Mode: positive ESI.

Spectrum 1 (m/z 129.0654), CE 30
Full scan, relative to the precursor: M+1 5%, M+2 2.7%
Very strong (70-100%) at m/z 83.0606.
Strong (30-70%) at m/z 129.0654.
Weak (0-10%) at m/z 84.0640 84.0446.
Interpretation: The ion is C5H9N2O2+. Likely class: Carboxylic acids and derivatives. Confidence 1.00. tR 1.4 min.
Peak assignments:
- 83.0606 C4H7N2+ (CH2O2 lost)
- 84.0446 C4H6NO+ (CH3NO lost)
- 129.0654 precursor
Ranked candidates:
- Glutamine, NC(=O)CCC(N)C(=O)O as [M+H-H2O]+ 0.30
- 2-Amino-4-cyanobutanoic acid, N#CCCC(N)C(=O)O as [M+H]+ 0.17
- 5-amino-3,4-dihydro-2H-pyrrole-2-carboxylic acid, NC1=NC(C(=O)O)CC1 as [M+H]+ 0.06
- other 0.47

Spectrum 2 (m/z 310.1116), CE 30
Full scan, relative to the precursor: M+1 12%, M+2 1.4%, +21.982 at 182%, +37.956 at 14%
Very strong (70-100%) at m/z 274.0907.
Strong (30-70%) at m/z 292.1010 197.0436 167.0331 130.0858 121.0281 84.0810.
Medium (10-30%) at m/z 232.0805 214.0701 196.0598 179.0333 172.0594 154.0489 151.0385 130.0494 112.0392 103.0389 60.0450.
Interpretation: C11H19NO9, seen as [M+H]+. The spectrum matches N-acetylneuraminate, CC(=O)NC1C(O)CC(O)(C(=O)O)OC1C(O)C(O)CO (MSI level 2). The spectrum does not separate it from Aceneuramic acid (CC(=O)NC(C(O)CC(=O)C(=O)O)C(O)C(O)C(O)CO). Belongs to Organooxygen compounds. tR 1.4 min.
Peak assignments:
- 60.0450 C2H6NO+
- 103.0389 C4H7O3+
- 112.0392 C5H6NO2+
- 121.0281 C7H5O2+
- 130.0494 C5H8NO3+
- 151.0385 C8H7O3+
- 154.0489 C7H8NO3+
- 167.0331 C8H7O4+
- 172.0594 C7H10NO4+
- 179.0333 C9H7O4+
- 196.0598 C9H10NO4+
- 197.0436 C9H9O5+
- 214.0701 C9H12NO5+ (C2H8O4 lost)
- 232.0805 C9H14NO6+ (C2H6O3 lost)
- 274.0907 C11H16NO7+ (2 H2O lost)

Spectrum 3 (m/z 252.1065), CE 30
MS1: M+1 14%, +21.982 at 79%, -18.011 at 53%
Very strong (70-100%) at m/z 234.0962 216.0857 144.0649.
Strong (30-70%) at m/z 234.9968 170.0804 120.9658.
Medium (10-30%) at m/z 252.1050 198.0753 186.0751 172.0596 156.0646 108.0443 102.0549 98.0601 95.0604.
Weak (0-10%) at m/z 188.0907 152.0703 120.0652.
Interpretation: Ion C9H18NO7+, likely [M+H]+ of C9H17NO7; structure open. Likely class: Carboxylic acids and derivatives. Confidence 0.96. tR 1.4 min.
Peak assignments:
- 98.0601 C5H8NO+
- 102.0549 C4H8NO2+
- 108.0443 C6H6NO+
- 120.0652 C4H10NO3+
- 144.0649 C6H10NO3+
- 152.0703 C8H10NO2+
- 156.0646 C7H10NO3+ (C2H8O4 lost)
- 170.0804 C8H12NO3+ (CH6O4 lost)
- 172.0596 C7H10NO4+ (C2H8O3 lost)
- 186.0751 C8H12NO4+ (CH6O3 lost)
- 188.0907 C8H14NO4+ (CH2O2 + H2O lost)
- 198.0753 C9H12NO4+ (3 H2O lost)
- 216.0857 C9H14NO5+ (2 H2O lost)
- 234.0962 C9H16NO6+ (H2O lost)
- 252.1050 precursor
Ranked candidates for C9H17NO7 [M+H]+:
- CC(O)C(O)C(O)C(=O)NC(C)(CO)C(=O)O 0.05
- CC(O)C(NC(C=O)C(O)C(O)CO)C(=O)O (in silico) 0.05
- other 0.90

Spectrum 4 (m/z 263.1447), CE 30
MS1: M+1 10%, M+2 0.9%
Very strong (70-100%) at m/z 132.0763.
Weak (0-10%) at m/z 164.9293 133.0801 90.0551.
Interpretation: The ion is C8H19N6O4+. Likely class: Carboxylic acids and derivatives. Confidence 1.00. tR 1.4 min.
Peak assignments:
- 90.0551 C3H8NO2+
- 132.0763 C4H10N3O2+

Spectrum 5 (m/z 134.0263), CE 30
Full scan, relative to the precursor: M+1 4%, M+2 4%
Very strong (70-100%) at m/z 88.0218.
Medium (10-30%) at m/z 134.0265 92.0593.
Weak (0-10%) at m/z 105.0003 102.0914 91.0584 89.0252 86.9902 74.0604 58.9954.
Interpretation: Level 2: Thiazolidine-4-carboxylic acid | C4H7NO2S | [M+H]+ | O=C(O)C1CSCN1. tR 1.4 min.
Peak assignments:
- 58.9954 C2H3S+ (C2H5NO2 lost)
- 86.9902 C3H3OS+ (CH5NO lost)
- 88.0218 C3H6NS+ (CH2O2 lost)
- 105.0003 C3H5O2S+ (CH3N lost)
- 134.0265 precursor

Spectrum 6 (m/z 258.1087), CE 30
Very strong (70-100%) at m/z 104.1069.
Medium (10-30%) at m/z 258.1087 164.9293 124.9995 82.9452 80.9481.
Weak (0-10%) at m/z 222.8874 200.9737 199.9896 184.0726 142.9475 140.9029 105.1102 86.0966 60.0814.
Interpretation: The ion is C8H21NO6P+. Likely class: Glycerophospholipids. Confidence 1.00. tR 1.7 min.
Peak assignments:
- 86.0966 C5H12N+
- 104.1069 C5H14NO+
- 124.9995 C2H6O4P+
- 184.0726 C5H15NO4P+ (C3H6O2 lost)
- 258.1087 precursor

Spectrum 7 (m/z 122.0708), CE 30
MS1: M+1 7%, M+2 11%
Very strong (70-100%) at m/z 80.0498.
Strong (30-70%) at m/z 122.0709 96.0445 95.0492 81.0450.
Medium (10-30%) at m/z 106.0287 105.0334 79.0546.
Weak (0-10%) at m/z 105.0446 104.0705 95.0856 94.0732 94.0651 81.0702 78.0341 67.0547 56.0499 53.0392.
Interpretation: The ion is C6H8N3+. Confidence 0.95. tR 1.7 min.
Peak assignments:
- 56.0499 C3H6N+ (C3H2N2 lost)
- 67.0547 C5H7+ (CHN3 lost)
- 78.0341 C5H4N+ (CH4N2 lost)
- 80.0498 C5H6N+ (CH2N2 lost)
- 81.0450 C4H5N2+ (C2H3N lost)
- 122.0709 precursor
Ranked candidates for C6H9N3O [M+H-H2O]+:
- 4-Amino-5-hydroxymethyl-2-methylpyrimidine, Cc1ncc(CO)c(=N)[nH]1 0.30
- other 0.70

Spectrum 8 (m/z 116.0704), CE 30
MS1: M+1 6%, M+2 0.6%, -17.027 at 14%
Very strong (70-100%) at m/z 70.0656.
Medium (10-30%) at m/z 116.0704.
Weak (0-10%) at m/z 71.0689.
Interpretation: Best structure, with high confidence: Proline, O=C(O)C1CCCN1 (C5H9NO2, [M+H]+). Confidence 0.92. tR 1.8 min.
Peak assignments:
- 70.0656 C4H8N+ pyrrolinium (proline/pyrrolidine immonium)
- 116.0704 precursor
Ranked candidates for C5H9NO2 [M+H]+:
- Proline, O=C(O)C1CCCN1 0.92
- other 0.08

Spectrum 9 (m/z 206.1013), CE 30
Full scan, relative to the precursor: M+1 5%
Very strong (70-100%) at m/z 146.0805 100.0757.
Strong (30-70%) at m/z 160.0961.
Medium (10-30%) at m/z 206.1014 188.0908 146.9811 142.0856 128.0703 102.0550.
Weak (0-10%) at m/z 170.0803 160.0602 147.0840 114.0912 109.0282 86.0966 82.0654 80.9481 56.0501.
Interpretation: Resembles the [M+H]+ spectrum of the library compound (CC(O)CNC(CO)C(=O)O, m/z 164.0917); the precursor differs by +C2H2O. (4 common, 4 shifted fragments) That gives C8H15NO5 ([M+H]+). The formula is firmer than the structure. tR 1.9 min.
Peak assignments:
- 56.0501 C3H6N+
- 82.0654 C5H8N+
- 100.0757 C5H10NO+
- 102.0550 C4H8NO2+
- 114.0912 C6H12NO+ (C2H4O4 lost)
- 128.0703 C6H10NO2+ (C2H6O3 lost)
- 142.0856 C7H12NO2+ (CH2O2 + H2O lost)
- 146.0805 C6H12NO3+ (C2H4O2 lost)
- 160.0961 C7H14NO3+ (CH2O2 lost)
- 170.0803 C8H12NO3+ (2 H2O lost)
- 188.0908 C8H14NO4+ (H2O lost)
- 206.1014 precursor

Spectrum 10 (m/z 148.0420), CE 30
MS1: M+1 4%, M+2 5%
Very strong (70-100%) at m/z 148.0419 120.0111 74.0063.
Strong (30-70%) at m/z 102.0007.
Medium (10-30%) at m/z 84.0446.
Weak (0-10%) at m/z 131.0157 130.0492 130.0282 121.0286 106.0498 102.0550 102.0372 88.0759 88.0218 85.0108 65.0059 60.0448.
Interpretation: The ion is C5H10NO2S+. Likely class: Carboxylic acids and derivatives. Confidence 0.94. tR 2.0 min.
Peak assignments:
- 74.0063 C2H4NS+ (C3H6O2 lost)
- 84.0446 C4H6NO+ (CH4OS lost)
- 102.0007 C3H4NOS+ (C2H6O lost)
- 102.0372 C4H8NS+ (CH2O2 lost)
- 102.0550 C4H8NO2+ (CH2S lost)
- 120.0111 C3H6NO2S+ (C2H4 lost)
- 148.0419 precursor

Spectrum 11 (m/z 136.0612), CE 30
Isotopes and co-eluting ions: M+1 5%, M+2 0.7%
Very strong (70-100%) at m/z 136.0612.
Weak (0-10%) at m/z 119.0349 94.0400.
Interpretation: The ion is C5H6N5+. Confidence 1.00. tR 2.1 min.
Peak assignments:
- 94.0400 C4H4N3+ (CH2N2 lost)
- 119.0349 C5H3N4+ (NH3 lost)
- 136.0612 precursor

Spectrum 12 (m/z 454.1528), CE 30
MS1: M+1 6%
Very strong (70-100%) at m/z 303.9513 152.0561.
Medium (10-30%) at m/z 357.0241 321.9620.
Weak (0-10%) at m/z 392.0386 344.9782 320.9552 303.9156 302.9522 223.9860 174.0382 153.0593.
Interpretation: Not annotated. tR 2.2 min.

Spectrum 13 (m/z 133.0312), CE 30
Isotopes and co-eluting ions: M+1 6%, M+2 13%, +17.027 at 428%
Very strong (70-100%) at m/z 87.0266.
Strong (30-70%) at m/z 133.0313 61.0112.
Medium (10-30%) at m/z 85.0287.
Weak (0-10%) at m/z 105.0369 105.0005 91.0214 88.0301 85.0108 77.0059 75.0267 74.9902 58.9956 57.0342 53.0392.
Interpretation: Ion C5H9O2S+, likely [M+H]+ of C5H8O2S; structure open. Likely class: Lactones. Confidence 0.93. tR 2.2 min.
Peak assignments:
- 57.0342 C3H5O+ (C2H4OS lost)
- 58.9956 C2H3S+ (C3H6O2 lost)
- 61.0112 C2H5S+ (C3H4O2 lost)
- 75.0267 C3H7S+ (C2H2O2 lost)
- 85.0108 C4H5S+ (CH4O2 lost)
- 85.0287 C4H5O2+ (CH4S lost)
- 87.0266 C4H7S+ (CH2O2 lost)
- 105.0005 C3H5O2S+ (C2H4 lost)
- 105.0369 C4H9OS+ (CO lost)
- 133.0313 precursor
Ranked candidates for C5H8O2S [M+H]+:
- 3-methylsulfanyloxolan-2-one, CSC1CCOC1=O 0.42
- other 0.58

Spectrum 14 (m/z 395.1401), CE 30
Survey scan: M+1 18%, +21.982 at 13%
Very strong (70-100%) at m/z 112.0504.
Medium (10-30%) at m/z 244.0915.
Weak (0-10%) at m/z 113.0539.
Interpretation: Unassigned. tR 2.3 min.

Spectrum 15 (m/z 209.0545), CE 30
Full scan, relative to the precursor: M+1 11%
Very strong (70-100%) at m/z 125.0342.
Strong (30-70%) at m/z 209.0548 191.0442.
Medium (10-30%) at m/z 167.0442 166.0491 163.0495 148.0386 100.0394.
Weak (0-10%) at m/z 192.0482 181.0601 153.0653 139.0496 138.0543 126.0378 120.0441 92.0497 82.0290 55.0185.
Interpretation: The ion is C9H9N2O4+. Confidence 0.99. tR 2.4 min.
Peak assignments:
- 100.0394 C4H6NO2+
- 120.0441 C7H6NO+ (C2H3NO3 lost)
- 125.0342 C5H5N2O2+ (C4H4O2 lost)
- 139.0496 C6H7N2O2+ (C3H2O2 lost)
- 148.0386 C8H6NO2+ (CH3NO2 lost)
- 163.0495 C8H7N2O2+ (CH2O2 lost)
- 166.0491 C8H8NO3+ (HNCO lost)
- 167.0442 C7H7N2O3+ (C2H2O lost)
- 181.0601 C8H9N2O3+ (CO lost)
- 191.0442 C9H7N2O3+ (H2O lost)
- 209.0548 precursor

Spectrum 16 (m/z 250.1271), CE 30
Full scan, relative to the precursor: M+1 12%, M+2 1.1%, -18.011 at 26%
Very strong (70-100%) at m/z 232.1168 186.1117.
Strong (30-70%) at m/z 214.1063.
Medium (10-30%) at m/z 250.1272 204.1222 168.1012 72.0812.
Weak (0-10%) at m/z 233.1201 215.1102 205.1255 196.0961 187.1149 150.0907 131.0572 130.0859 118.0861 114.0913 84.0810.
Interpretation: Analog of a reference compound (CC(C)CC(NC(C=O)C(O)C(O)C(O)CO)C(=O)O); mass difference -44.0262, -C2H4O. 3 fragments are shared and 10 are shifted. Ion C10H20NO6+, neutral C10H19NO6. The formula is firmer than the structure. tR 2.4 min.
Peak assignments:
- 84.0810 C5H10N+
- 114.0913 C6H12NO+
- 130.0859 C6H12NO2+
- 150.0907 C9H12NO+
- 168.1012 C9H14NO2+ (CH6O4 lost)
- 186.1117 C9H16NO3+ (CH2O2 + H2O lost)
- 196.0961 C10H14NO3+ (3 H2O lost)
- 204.1222 C9H18NO4+ (CH2O2 lost)
- 214.1063 C10H16NO4+ (2 H2O lost)
- 232.1168 C10H18NO5+ (H2O lost)
- 250.1272 precursor

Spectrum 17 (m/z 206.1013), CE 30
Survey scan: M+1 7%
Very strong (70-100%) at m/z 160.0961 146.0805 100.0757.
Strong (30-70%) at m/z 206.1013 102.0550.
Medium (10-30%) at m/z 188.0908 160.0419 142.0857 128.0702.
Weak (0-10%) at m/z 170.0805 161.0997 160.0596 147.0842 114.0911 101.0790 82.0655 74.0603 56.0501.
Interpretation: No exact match. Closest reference: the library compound, CC(=O)OC(C)C(NC(C)C(O)O)C(=O)O ([M+H]+ 236.1129), shifted by -30.0106 (-CH2O). 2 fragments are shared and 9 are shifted. Likely C8H15NO5, observed as [M+H]+. The scaffold is a hypothesis. tR 2.4 min.
Peak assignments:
- 56.0501 C3H6N+
- 74.0603 C3H8NO+
- 82.0655 C5H8N+
- 100.0757 C5H10NO+
- 102.0550 C4H8NO2+
- 128.0702 C6H10NO2+ (C2H6O3 lost)
- 142.0857 C7H12NO2+ (CH2O2 + H2O lost)
- 146.0805 C6H12NO3+ (C2H4O2 lost)
- 160.0961 C7H14NO3+ (CH2O2 lost)
- 188.0908 C8H14NO4+ (H2O lost)
- 206.1013 precursor

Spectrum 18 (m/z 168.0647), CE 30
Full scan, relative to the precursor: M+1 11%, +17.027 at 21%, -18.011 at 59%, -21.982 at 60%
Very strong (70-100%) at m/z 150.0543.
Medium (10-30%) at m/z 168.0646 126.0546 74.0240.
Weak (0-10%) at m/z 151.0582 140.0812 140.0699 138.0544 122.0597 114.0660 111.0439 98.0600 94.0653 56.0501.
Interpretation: The ion is C8H10NO3+. Confidence 1.00. tR 2.5 min.
Peak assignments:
- 74.0240 C2H4NO2+ (C6H6O lost)
- 122.0597 C7H8NO+ (CH2O2 lost)
- 126.0546 C6H8NO2+ (C2H2O lost)
- 140.0699 C7H10NO2+ (CO lost)
- 150.0543 C8H8NO2+ (H2O lost)
- 168.0646 precursor

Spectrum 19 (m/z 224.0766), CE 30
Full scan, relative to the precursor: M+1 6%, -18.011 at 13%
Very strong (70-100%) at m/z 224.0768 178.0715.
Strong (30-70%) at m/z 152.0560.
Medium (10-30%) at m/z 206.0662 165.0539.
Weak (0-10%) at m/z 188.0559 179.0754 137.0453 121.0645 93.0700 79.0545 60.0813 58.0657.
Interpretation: Tentative composition C8H10N5O3+. Confidence 0.60. tR 3.0 min.
Peak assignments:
- 137.0453 C5H5N4O+ (C3H5NO2 lost)
- 152.0560 C5H6N5O+ (C3H4O2 lost)
- 165.0539 C7H7N3O2+•
- 178.0715 C7H8N5O+ (CH2O2 lost)
- 188.0559 C8H6N5O+ (2 H2O lost)
- 206.0662 C8H8N5O2+ (H2O lost)
- 224.0768 precursor
Ranked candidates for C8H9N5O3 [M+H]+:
- CC(O)C(=O)Nc1nc2nc[nH]c2c(=O)[nH]1 (in silico) 0.13
- other 0.87

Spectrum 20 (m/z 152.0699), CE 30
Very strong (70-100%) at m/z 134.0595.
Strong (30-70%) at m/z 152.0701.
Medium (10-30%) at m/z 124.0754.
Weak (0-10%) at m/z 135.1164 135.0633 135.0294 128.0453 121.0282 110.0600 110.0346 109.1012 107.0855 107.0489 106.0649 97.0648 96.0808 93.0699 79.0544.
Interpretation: The ion is C8H10NO2+. Confidence 1.00. tR 3.2 min.
Peak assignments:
- 96.0808 C6H10N+ (C2O2 lost)
- 97.0648 C6H9O+ (C2HNO lost)
- 107.0489 C7H7O+ (CH3NO lost)
- 124.0754 C7H10NO+ (CO lost)
- 134.0595 C8H8NO+ (H2O lost)
- 152.0701 precursor

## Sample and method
Organism or sample type: Homo sapiens
Strain: RKO
Genotype: SIRT3 knockdown (shSIRT3)
Treatment: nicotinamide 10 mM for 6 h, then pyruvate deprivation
Method: positive mode, HSS T3 reversed phase
Material: colorectal cancer cells
Time: 72 h pyruvate deprivation
Data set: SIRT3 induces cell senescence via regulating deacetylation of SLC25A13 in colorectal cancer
